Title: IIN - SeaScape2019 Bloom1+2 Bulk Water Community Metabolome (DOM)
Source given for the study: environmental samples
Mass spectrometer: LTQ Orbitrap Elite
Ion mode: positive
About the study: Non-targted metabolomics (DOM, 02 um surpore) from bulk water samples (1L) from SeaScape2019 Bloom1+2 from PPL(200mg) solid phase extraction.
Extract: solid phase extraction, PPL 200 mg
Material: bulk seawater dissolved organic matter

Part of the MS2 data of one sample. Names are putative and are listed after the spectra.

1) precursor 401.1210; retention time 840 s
W, below 10%: 141.090 [C8H13O2+],142.094,159.064,167.033,193.049 [C10H9O4+],194.052,217.086 [C13H13O3+],234.112,293.100,294.104,337.214,383.221,401.119 [C21H21O8+ precursor]
M, 10-30%: 69.069 [C5H9+],383.111 [C21H19O7+ loss of H2O]
S, 30-70%: 235.096 [C13H15O4+]
VS, above 70% of base peak: 149.023 [C8H5O3+]
2) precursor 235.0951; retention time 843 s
W, below 10%: 167.034 [C8H7O4+ loss of C5H8]
M, 10-30%: 69.070 [C5H9+]
S, 30-70%: 235.096 [C13H15O4+ precursor]
VS, above 70% of base peak: 149.023 [C8H5O3+ loss of C5H10O]
3) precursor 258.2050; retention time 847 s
W, below 10%: 173.132 [C13H17+ loss of CH11NO3],191.143,198.185 [C12H24NO+ loss of C2H4O2],208.169,209.153,227.164
M, 10-30%: 163.148 [C12H19+ loss of C2H9NO3],180.174 [C12H22N+ loss of C2H6O3],181.158 [C12H21O+ loss of C2H7NO2]
VS, above 70% of base peak: 226.180 [C13H24NO2+ loss of CH4O]

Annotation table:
1 (401.1210): Ion C21H21O8+, likely [M+H]+ of C21H20O8; structure open.
Candidates for C21H20O8 [M+H]+, with the chance of each: CC(C)(COC(=O)c1ccc(C(=O)O)cc1)COC(=O)c1ccc(C(=O)O)cc1: 0.10; CC(C)(COC(=O)c1ccccc1C(=O)O)COC(=O)c1ccccc1C(=O)O: 0.04; not listed: 0.86
2 (235.0951): Composition C13H15O4+; not identified further. (p = 0.99).
Candidates for C13H14O4 [M+H]+, with the chance of each: O=C1OCCCCCOC(=O)c2ccccc21: 0.09; 4,4-dimethyl-3,5-dihydro-2,6-benzodioxonine-1,7-dione, CC1(C)COC(=O)c2ccccc2C(=O)OC1: 0.05; CC1(C)COC(=O)c2cccc(c2)C(=O)OC1: 0.04; not listed: 0.82
3 (258.2050): Ion C14H28NO3+, likely [M+H]+ of C14H27NO3; structure open. Class: Fatty Acyls. (p = 0.97).
Candidates for C14H27NO3 [M+H]+, with the chance of each: COC(=O)CCCCCCCCCCCC(N)=O (in silico): 0.09; 14-amino-14-oxotetradecanoic acid, NC(=O)CCCCCCCCCCCCC(=O)O (in silico): 0.03; not listed: 0.88
